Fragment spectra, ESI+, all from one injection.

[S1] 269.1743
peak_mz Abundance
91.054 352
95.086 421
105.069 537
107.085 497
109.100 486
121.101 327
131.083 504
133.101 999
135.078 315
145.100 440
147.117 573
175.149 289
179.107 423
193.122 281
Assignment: The ion is C15H25O4+. Retention 2.5 min.
Peak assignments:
- 91.054 C7H7+ loss of C8H18O4
- 95.086 C7H11+ loss of C8H14O4
- 105.069 C8H9+ loss of C7H16O4
- 107.085 C8H11+ loss of C7H14O4
- 121.101 C9H13+ loss of C6H12O4
- 133.101 C10H13+ loss of C5H12O4
- 145.100 C11H13+ loss of C4H12O4
- 147.117 C11H15+ loss of C4H10O4
- 179.107 C11H15O2+ loss of C4H10O2
- 193.122 C12H17O2+ loss of C3H8O2
Ranked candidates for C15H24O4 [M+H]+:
- Deoxydihydro-artemisinin, CC1CCC2C(C)C(O)OC3OC4(C)CCC1C32O4 (0.06)
- CC1CCC2C(C)COC3OC4(C)CCC1C32OO4 (0.04)
- other (0.90)

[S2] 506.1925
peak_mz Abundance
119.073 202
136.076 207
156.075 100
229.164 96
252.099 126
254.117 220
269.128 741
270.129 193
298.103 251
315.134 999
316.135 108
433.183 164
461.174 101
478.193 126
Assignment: Likely formula C27H27N3O7 ([M+H]+, ion C27H28N3O7+). Retention 2.7 min.
Peak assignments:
- 119.073 C8H9N+•
- 136.076 C8H10NO+
- 252.099 C13H16O5+•
- 254.117 C16H16NO2+
- 269.128 C16H17N2O2+
- 298.103 C12H16N3O6+
- 315.134 C17H19N2O4+ loss of C10H9NO3
Ranked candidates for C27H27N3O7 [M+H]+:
- NC1Cc2ccc(O)c(c2)Oc2ccc(cc2)CC(C(=O)O)NC(=O)C(Cc2ccc(O)cc2)NC1=O (in silico) (0.14)
- NC1Cc2ccc(cc2)Oc2cc(ccc2O)CC(C(=O)O)N=C(O)C(Cc2ccc(O)cc2)N=C1O (in silico) (0.03)
- other (0.83)

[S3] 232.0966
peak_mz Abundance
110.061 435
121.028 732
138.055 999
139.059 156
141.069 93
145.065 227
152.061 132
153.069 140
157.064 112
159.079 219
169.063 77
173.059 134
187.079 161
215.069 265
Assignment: Likely formula C13H13NO3 ([M+H]+, ion C13H14NO3+). Retention 2.9 min.
Peak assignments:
- 110.061 C6H8NO+ loss of C7H6O2
- 121.028 C7H5O2+ loss of C6H9NO
- 138.055 C7H8NO2+ loss of C6H6O
- 141.069 C11H9+ loss of C2H5NO3
- 145.065 C10H9O+ loss of C3H5NO2
- 152.061 C12H8+•
- 153.069 C12H9+ loss of CH5NO3
- 157.064 C11H9O+ loss of C2H5NO2
- 173.059 C11H9O2+ loss of C2H5NO
- 215.069 C13H11O3+ loss of NH3
Ranked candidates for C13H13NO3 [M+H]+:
- O=C1NCCC=C1CC(=O)c1ccc(O)cc1 (0.33)
- O=C1OC(c2ccc(O)cc2)C2=C1NCCC2 (0.03)
- other (0.64)

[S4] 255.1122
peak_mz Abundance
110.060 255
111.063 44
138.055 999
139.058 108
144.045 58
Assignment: Likely formula C15H14N2O2 ([M+H]+, ion C15H15N2O2+). Retention 3.3 min.
Peak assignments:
- 110.060 C6H8NO+ loss of C9H7NO
- 138.055 C7H8NO2+ loss of C8H7N
- 144.045 C9H6NO+ loss of C6H9NO
Ranked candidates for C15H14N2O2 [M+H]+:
- O=C1NCCC=C1CC(=O)c1c[nH]c2ccccc12 (0.09)
- Cn1cc(O)c(=O)cc1Cn1cc2ccccc2c1 (in silico) (0.04)
- other (0.87)

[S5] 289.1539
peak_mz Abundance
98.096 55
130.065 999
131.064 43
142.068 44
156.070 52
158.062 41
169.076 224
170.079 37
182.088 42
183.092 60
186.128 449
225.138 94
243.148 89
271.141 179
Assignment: Likely formula C16H20N2O3 ([M+H]+, ion C16H21N2O3+). Retention 3.4 min.
Peak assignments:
- 98.096 C6H12N+ loss of C10H9NO3
- 130.065 C9H8N+ loss of C7H13NO3
- 169.076 C11H9N2+ loss of C5H12O3
- 183.092 C12H11N2+ loss of C4H10O3
- 186.128 C13H16N+ loss of C3H5NO3
- 225.138 C15H17N2+ loss of CH2O2 + H2O
- 243.148 C15H19N2O+ loss of CH2O2

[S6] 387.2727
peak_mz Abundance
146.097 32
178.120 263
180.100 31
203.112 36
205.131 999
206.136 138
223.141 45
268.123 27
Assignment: The ion is C20H36N4NaO2+. Retention 3.5 min.
Peak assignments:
- 178.120 C9H17NNaO+
- 205.131 C10H18N2NaO+ loss of C10H18N2O
- 223.141 C10H20N2NaO2+ loss of C10H16N2

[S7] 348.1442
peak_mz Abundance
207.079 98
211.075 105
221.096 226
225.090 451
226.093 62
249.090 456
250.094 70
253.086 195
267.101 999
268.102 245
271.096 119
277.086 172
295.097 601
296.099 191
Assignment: Likely formula C18H18O6 ([M+NH4]+, ion C18H22NO6+). Retention 3.7 min.
Peak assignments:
- 207.079 C15H11O+ loss of C3H11NO5
- 211.075 C14H11O2+ loss of C4H11NO4
- 221.096 C16H13O+ loss of C2H9NO5
- 225.090 C15H13O2+ loss of C3H9NO4
- 249.090 C17H13O2+ loss of CH9NO4
- 253.086 C16H13O3+ loss of C2H9NO3
- 267.101 C17H15O3+ loss of CH7NO3
- 271.096 C16H15O4+ loss of C2H7NO2
- 277.086 C18H13O3+ loss of H9NO3
- 295.097 C18H15O4+ loss of 2 H2O + NH3

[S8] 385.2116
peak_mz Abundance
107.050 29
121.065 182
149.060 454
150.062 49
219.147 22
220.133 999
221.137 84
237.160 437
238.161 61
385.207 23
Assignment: The ion is C22H29N2O4+. Retention 3.8 min.
Peak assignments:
- 121.065 C8H9O+
- 149.060 C9H9O2+
- 220.133 C13H18NO2+ loss of C9H11NO2
- 237.160 C13H21N2O2+ loss of C9H8O2

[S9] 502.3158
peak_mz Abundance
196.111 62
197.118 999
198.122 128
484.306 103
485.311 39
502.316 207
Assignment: Best ion formula, uncertain: C29H44NO6+. Retention 4.1 min.
Peak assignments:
- 196.111 C14H14N+
- 197.118 C11H17O3+
- 484.306 C29H42NO5+ loss of H2O
- 502.316 C29H44NO6+ precursor

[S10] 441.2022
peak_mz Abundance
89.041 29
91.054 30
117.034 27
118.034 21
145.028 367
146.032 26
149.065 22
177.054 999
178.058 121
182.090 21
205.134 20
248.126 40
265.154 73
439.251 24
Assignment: Formula C24H28N2O6, ion [M+H]+. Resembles Diferuloyl putrescine (COc1cc(C=CC(=O)NCCCCNC(=O)C=Cc2ccc(O)c(OC)c2)ccc1O) but not peak for peak; possibly an isomer. Retention 4.1 min.
Peak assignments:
- 145.028 C9H5O2+
- 177.054 C10H9O3+
- 248.126 C14H18NO3+ loss of C10H11NO3
- 265.154 C14H21N2O3+ loss of C10H8O3

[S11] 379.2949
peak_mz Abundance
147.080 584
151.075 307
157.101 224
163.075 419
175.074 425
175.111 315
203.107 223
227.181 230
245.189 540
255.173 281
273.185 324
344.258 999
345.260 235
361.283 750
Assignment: Best ion formula, uncertain: C22H39N2O3+. Retention 4.8 min.
Peak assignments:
- 147.080 C10H11O+
- 151.075 C9H11O2+
- 157.101 C12H13+
- 163.075 C10H11O2+
- 175.074 C11H11O2+
- 175.111 C12H15O+
- 203.107 C13H15O2+ loss of C9H24N2O
- 245.189 C17H25O+ loss of C5H14N2O2
- 344.258 C22H34NO2+ loss of H2O + NH3
- 361.283 C22H37N2O2+ loss of H2O

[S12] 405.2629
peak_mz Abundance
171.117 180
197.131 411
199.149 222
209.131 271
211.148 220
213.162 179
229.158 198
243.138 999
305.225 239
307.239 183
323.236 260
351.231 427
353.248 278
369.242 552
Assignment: The ion is C24H37O5+. Retention 4.9 min.
Peak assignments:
- 171.117 C13H15+
- 197.131 C15H17+
- 199.149 C15H19+
- 211.148 C16H19+ loss of C8H18O5
- 229.158 C16H21O+ loss of C8H16O4
- 243.138 C16H19O2+ loss of C8H18O3
- 305.225 C23H29+ loss of CH8O5
- 323.236 C23H31O+ loss of CH6O4
- 351.231 C24H31O2+ loss of 3 H2O
- 369.242 C24H33O3+ loss of 2 H2O
Ranked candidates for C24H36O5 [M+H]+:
- 7beta-hydroxy-3,12-dioxo-5beta-cholan-24-oate, CC(CCC(=O)O)C1CCC2C3C(O)CC4CC(=O)CCC4(C)C3CC(=O)C12C (0.14)
- CC(CCC(=O)O)C1CC(=O)C2=C3CCC4CC(O)CCC4(C)C3CC(O)C21C (0.12)
- 3alpha,12alpha-Dihydroxy-6-oxo-5beta-chol-7-en-24-oic Acid, CC(CCC(=O)O)C1CCC2C3=CC(=O)C4CC(O)CCC4(C)C3CC(O)C21C (0.03)
- other (0.71)

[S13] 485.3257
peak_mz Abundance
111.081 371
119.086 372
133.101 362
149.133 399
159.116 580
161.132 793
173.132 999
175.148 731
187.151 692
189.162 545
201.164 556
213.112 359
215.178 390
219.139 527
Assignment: Likely formula C30H44O5 ([M+H]+, ion C30H45O5+). Retention 5.1 min.
Peak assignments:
- 111.081 C7H11O+
- 119.086 C9H11+
- 133.101 C10H13+
- 149.133 C11H17+
- 159.116 C12H15+
- 161.132 C12H17+
- 173.132 C13H17+
- 175.148 C13H19+
- 201.164 C15H21+
- 213.112 C11H17O4+
- 219.139 C14H19O2+

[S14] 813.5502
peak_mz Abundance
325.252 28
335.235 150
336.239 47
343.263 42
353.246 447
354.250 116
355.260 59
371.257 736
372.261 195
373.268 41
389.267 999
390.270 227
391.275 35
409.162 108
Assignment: Best ion formula, uncertain: C48H77O10+. Retention 5.2 min.
Peak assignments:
- 335.235 C24H31O+
- 343.263 C23H35O2+
- 353.246 C24H33O2+
- 371.257 C24H35O3+
- 389.267 C24H37O4+

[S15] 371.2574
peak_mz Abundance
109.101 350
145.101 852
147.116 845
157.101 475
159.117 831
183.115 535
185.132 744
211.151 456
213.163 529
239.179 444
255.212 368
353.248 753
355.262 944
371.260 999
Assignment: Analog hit: cholic acid | CC(CCC(=O)O)C1CCC2C3C(O)CC4CC(O)CCC4(C)C3CC(O)C12C | [M+H-2H2O]+ | delta -2.0157 | -H2. Ion formula C24H35O3+. The link is tentative. Possibly an in-source product of S14. Retention 5.2 min.
Peak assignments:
- 145.101 C11H13+
- 147.116 C11H15+
- 157.101 C12H13+
- 159.117 C12H15+
- 185.132 C14H17+ loss of C10H18O3
- 213.163 C16H21+ loss of C8H14O3
- 239.179 C18H23+ loss of C6H12O3
- 353.248 C24H33O2+ loss of H2O
- 371.260 C24H35O3+ precursor

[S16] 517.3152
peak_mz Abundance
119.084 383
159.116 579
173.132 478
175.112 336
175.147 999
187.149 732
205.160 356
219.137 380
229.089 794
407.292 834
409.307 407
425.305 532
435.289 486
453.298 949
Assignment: The ion is C30H45O7+. Retention 5.3 min.
Peak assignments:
- 119.084 C9H11+
- 159.116 C12H15+
- 173.132 C13H17+
- 175.112 C12H15O+
- 175.147 C13H19+
- 187.149 C14H19+
- 219.137 C14H19O2+
- 407.292 C28H39O2+ loss of C2H6O5
- 409.307 C28H41O2+ loss of C2H4O5
- 425.305 C28H41O3+ loss of C2H4O4
- 435.289 C29H39O3+ loss of CH6O4
- 453.298 C29H41O4+ loss of CH2O2 + H2O

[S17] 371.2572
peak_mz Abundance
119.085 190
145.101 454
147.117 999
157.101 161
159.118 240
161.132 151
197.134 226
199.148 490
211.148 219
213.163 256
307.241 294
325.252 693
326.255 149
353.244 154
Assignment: The ion is C24H35O3+. Retention 5.7 min.
Peak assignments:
- 119.085 C9H11+
- 145.101 C11H13+
- 147.117 C11H15+
- 157.101 C12H13+
- 161.132 C12H17+
- 199.148 C15H19+ loss of C9H16O3
- 211.148 C16H19+ loss of C8H16O3
- 213.163 C16H21+ loss of C8H14O3
- 307.241 C23H31+ loss of CH2O2 + H2O
- 325.252 C23H33O+ loss of CH2O2

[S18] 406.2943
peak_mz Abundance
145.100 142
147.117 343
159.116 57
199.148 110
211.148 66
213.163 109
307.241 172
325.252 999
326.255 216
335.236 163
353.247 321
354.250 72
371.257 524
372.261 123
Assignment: Likely formula C24H36O4 ([M+NH4]+, ion C24H40NO4+). Retention 5.7 min.
Peak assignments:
- 145.100 C11H13+
- 147.117 C11H15+
- 159.116 C12H15+
- 199.148 C15H19+
- 211.148 C16H19+ loss of C8H21NO4
- 213.163 C16H21+ loss of C8H19NO4
- 307.241 C23H31+ loss of CH9NO4
- 325.252 C23H33O+ loss of CH7NO3
- 335.236 C24H31O+ loss of H9NO3
- 353.247 C24H33O2+ loss of 2 H2O + NH3
- 371.257 C24H35O3+ loss of H2O + NH3
Ranked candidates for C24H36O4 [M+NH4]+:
- 3,12-Diketocholanic acid, CC(CCC(=O)O)C1CCC2C3CCC4CC(=O)CCC4(C)C3CC(=O)C12C (0.45)
- 3,7-Diketocholanic acid, CC(CCC(=O)O)C1CCC2C3C(=O)CC4CC(=O)CCC4(C)C3CCC12C (0.07)
- other (0.48)

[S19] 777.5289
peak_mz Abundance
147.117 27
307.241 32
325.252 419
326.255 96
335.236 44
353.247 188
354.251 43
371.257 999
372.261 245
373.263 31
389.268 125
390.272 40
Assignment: The ion is C48H73O8+. Class: Steroids and steroid derivatives. Retention 5.7 min.
Peak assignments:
- 325.252 C23H33O+
- 335.236 C24H31O+
- 353.247 C24H33O2+
- 371.257 C24H35O3+
- 389.268 C24H37O4+

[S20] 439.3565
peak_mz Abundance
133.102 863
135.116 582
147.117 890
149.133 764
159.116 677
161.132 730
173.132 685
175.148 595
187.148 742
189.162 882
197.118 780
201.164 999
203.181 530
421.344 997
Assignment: The ion is C30H47O2+. Retention 6.5 min.
Peak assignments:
- 147.117 C11H15+
- 149.133 C11H17+
- 159.116 C12H15+
- 161.132 C12H17+
- 173.132 C13H17+
- 175.148 C13H19+
- 187.148 C14H19+
- 201.164 C15H21+

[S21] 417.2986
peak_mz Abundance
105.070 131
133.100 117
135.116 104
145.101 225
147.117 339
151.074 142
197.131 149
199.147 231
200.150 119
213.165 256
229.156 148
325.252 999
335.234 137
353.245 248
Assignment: The ion is C26H41O4+. Retention 7.0 min.
Peak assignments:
- 105.070 C8H9+
- 145.101 C11H13+
- 147.117 C11H15+
- 151.074 C9H11O2+
- 199.147 C15H19+
- 325.252 C23H33O+ loss of C3H8O3

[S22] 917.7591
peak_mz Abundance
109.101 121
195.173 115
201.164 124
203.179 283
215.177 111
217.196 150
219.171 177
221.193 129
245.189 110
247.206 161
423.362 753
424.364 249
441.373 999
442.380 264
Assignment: The ion is C60H101O6+. Retention 7.3 min.
Peak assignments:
- 109.101 C8H13+
- 201.164 C15H21+
- 203.179 C15H23+
- 245.189 C17H25O+
- 247.206 C17H27O+
- 423.362 C30H47O+
- 441.373 C30H49O2+
- 442.380 C30H50O2+•

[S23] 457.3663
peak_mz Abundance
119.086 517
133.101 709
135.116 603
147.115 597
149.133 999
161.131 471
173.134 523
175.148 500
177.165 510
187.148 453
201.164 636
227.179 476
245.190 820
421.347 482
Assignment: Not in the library, but it fragments like Soyaspongenol C (CC1(C)C=CC2(C)CCC3(C)C(=CCC4C5(C)CCC(O)C(C)(CO)C5CCC43C)C2C1) offset by +15.9949 = +O. That gives C30H48O3 ([M+H]+). The link is tentative. Retention 7.4 min.
Peak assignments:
- 119.086 C9H11+
- 133.101 C10H13+
- 149.133 C11H17+
- 175.148 C13H19+
- 187.148 C14H19+
- 201.164 C15H21+
- 227.179 C17H23+
- 245.190 C17H25O+

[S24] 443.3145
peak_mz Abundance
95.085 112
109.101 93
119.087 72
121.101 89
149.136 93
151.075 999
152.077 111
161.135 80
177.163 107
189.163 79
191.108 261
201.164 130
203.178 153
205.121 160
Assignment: The ion is C28H43O4+. Retention 7.7 min.
Peak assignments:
- 95.085 C7H11+
- 109.101 C8H13+
- 121.101 C9H13+
- 151.075 C9H11O2+
- 177.163 C13H21+
- 189.163 C14H21+
- 201.164 C15H21+
Ranked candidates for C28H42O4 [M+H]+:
- atomaric acid, COc1cc(C)c(O)c(CC2(C)C(C)CCC3(C)C(CCC(=O)O)C(=C(C)C)CCC23)c1 (0.34)
- CC(=CCCC(C)=CCCC1(C)CCc2cc(O)c(C)c(C)c2O1)CCC=C(CO)CO (0.08)
- COc1cc(C)c(O)c(CC=C(C)CC(=O)C=C(C)CCCC(C)C(O)CC=C(C)C)c1 (0.04)
- other (0.54)

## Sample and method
Sample origin: Mus musculus
Mass spectrometer: impact
Sample: health: healthy; method: C18 RP-UHPLC, Bruker Maxis Impact, positive ESI; material: caecum tissue; extract: methanol-water (1:1)
Title: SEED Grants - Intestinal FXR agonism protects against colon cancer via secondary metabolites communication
Tags: SEED Grants, Mouse, GNPS, Metabolomics
